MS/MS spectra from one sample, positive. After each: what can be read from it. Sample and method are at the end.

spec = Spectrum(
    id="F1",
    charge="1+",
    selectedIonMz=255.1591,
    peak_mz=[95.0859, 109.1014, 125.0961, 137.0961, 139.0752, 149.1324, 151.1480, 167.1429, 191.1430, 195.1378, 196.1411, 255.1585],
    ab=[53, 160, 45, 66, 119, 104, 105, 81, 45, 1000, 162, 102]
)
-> Ion formula C14H23O4+; adduct and structure open. Confidence 0.99. Eluted at 253 s.
Annotated peaks: 95.0859: C7H11+ (C7H12O4 lost); 109.1014: C8H13+ (C6H10O4 lost); 125.0961: C8H13O+ (C6H10O3 lost); 137.0961: C9H13O+ (C5H10O3 lost); 139.0752: C8H11O2+ (C6H12O2 lost); 149.1324: C11H17+ (C3H6O4 lost); 151.1480: C11H19+ (C3H4O4 lost); 167.1429: C11H19O+ (C3H4O3 lost); 191.1430: C13H19O+ (CH2O2 + H2O lost); 195.1378: C12H19O2+ (C2H4O2 lost); 255.1585: C14H23O4+ precursor

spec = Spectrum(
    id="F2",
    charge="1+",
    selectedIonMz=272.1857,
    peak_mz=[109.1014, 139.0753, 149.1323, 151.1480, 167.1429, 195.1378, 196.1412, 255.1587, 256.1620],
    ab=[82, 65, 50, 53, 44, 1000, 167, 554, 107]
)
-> Ion formula C14H26NO4+; adduct and structure open. Confidence 1.00. Eluted at 254 s.
Annotated peaks: 109.1014: C8H13+ (C6H13NO4 lost); 139.0753: C8H11O2+ (C6H15NO2 lost); 149.1323: C11H17+ (C3H9NO4 lost); 151.1480: C11H19+ (C3H7NO4 lost); 167.1429: C11H19O+ (C3H7NO3 lost); 195.1378: C12H19O2+ (C2H7NO2 lost); 255.1587: C14H23O4+ (NH3 lost)

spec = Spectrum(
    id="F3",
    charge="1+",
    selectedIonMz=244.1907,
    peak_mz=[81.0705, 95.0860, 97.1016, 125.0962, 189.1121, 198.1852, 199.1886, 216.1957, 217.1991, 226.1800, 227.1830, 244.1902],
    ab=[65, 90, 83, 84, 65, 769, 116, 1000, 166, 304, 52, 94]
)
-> Ion formula C13H26NO3+; adduct and structure open. Confidence 1.00. Eluted at 256 s.
Annotated peaks: 81.0705: C6H9+ (C7H17NO3 lost); 95.0860: C7H11+ (C6H15NO3 lost); 97.1016: C7H13+ (C6H13NO3 lost); 125.0962: C8H13O+ (C5H13NO2 lost); 198.1852: C12H24NO+ (CH2O2 lost); 216.1957: C12H26NO2+ (CO lost); 226.1800: C13H24NO2+ (H2O lost); 244.1902: C13H26NO3+ precursor

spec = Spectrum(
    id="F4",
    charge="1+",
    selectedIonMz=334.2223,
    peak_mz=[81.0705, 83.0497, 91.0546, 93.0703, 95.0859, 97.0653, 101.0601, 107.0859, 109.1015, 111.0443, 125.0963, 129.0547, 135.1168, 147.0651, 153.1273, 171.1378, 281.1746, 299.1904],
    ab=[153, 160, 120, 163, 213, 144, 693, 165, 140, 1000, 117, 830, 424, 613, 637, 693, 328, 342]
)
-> C16H32NO6+; most likely C16H28O6 as [M+NH4]+. No structure assigned. Confidence 0.97. Eluted at 257 s.
Candidates for C16H28O6 [M+NH4]+, with the chance of each: O=C(O)CCCCCCCCCOC(=O)CCCCC(=O)O (in silico), p=17%; not listed, p=83%
Annotated peaks: 81.0705: C6H9+; 83.0497: C5H7O+; 91.0546: C7H7+; 93.0703: C7H9+; 95.0859: C7H11+; 97.0653: C6H9O+; 101.0601: C5H9O2+; 107.0859: C8H11+; 109.1015: C8H13+; 111.0443: C6H7O2+; 125.0963: C8H13O+; 129.0547: C6H9O3+; 135.1168: C10H15+ (C6H17NO6 lost); 147.0651: C6H11O4+ (C10H21NO2 lost); 153.1273: C10H17O+ (C6H15NO5 lost); 171.1378: C10H19O2+ (C6H13NO4 lost); 281.1746: C16H25O4+ (2 H2O + NH3 lost)

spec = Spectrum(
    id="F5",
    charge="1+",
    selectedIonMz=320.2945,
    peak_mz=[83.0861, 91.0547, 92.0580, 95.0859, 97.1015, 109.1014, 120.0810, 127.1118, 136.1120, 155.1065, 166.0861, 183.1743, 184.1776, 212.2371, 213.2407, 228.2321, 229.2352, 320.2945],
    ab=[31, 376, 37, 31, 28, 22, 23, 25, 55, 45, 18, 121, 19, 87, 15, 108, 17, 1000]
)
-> Ion formula C21H38NO+; adduct and structure open. Likely class: Benzene and substituted derivatives. Confidence 1.00. Eluted at 258 s.
Annotated peaks: 83.0861: C6H11+; 91.0547: C7H7+; 95.0859: C7H11+; 97.1015: C7H13+; 109.1014: C8H13+; 120.0810: C8H10N+; 127.1118: C8H15O+ (C13H23N lost); 136.1120: C9H14N+ (C12H24O lost); 183.1743: C12H23O+ (C9H15N lost); 212.2371: C14H30N+ (C7H8O lost); 228.2321: C14H30NO+ (C7H8 lost); 320.2945: C21H38NO+ precursor

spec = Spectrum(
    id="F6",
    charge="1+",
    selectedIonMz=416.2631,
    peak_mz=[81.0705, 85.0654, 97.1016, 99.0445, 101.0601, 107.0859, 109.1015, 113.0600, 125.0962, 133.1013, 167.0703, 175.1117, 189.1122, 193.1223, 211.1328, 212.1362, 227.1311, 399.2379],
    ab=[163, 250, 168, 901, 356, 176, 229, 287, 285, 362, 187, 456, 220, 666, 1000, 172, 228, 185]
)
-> Ion formula C21H38NO7+; adduct and structure open. Confidence 0.98. Eluted at 259 s.
Annotated peaks: 81.0705: C6H9+; 85.0654: C5H9O+; 97.1016: C7H13+; 99.0445: C5H7O2+; 101.0601: C5H9O2+; 107.0859: C8H11+; 109.1015: C8H13+; 113.0600: C6H9O2+; 125.0962: C8H13O+; 167.0703: C9H11O3+; 175.1117: C12H15O+; 189.1122: C9H17O4+; 193.1223: C12H17O2+; 211.1328: C12H19O3+; 227.1311: C15H17NO+•; 399.2379: C21H35O7+ (NH3 lost)

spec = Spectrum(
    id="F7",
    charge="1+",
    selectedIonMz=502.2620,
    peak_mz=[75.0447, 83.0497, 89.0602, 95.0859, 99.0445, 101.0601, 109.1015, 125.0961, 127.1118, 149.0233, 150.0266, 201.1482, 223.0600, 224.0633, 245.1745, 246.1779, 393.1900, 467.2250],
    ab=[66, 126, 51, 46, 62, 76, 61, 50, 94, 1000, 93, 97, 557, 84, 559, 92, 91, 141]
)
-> Ion formula C22H41NNaO10+; adduct and structure open. This ion alone may not settle the call. Confidence 0.93. Eluted at 262 s.
Annotated peaks: 75.0447: C3H7O2+; 83.0497: C5H7O+; 89.0602: C4H9O2+; 95.0859: C7H11+; 99.0445: C5H7O2+; 101.0601: C5H9O2+; 109.1015: C8H13+; 125.0961: C8H13O+; 127.1118: C8H15O+; 149.0233: C8H5O3+; 201.1482: C11H21O3+; 223.0600: C11H11O5+; 245.1745: C13H25O4+

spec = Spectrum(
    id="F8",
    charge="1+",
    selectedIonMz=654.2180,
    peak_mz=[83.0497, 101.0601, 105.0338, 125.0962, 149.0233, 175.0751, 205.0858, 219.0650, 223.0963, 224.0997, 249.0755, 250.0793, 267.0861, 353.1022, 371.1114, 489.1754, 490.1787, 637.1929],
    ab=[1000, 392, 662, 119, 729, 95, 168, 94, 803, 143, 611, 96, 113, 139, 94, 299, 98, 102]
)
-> C33H36NO13+; most likely C33H32O13 as [M+NH4]+. No structure assigned. Confidence 0.94. Eluted at 262 s.
Annotated peaks: 83.0497: C5H7O+; 101.0601: C5H9O2+; 105.0338: C7H5O+; 125.0962: C8H13O+; 149.0233: C8H5O3+; 175.0751: C11H11O2+; 205.0858: C12H13O3+; 219.0650: C12H11O4+; 223.0963: C12H15O4+; 249.0755: C13H13O5+; 267.0861: C13H15O6+; 353.1022: C20H17O6+; 371.1114: C20H19O7+; 489.1754: C25H29O10+ (C8H7NO3 lost); 637.1929: C33H33O13+ (NH3 lost)

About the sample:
Source given for the study: environmental samples
Instrument: Q-Exactive
Preparation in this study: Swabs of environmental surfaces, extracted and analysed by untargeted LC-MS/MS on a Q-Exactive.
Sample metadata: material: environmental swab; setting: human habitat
Data set: MS Human Habitat Group 2
Tags: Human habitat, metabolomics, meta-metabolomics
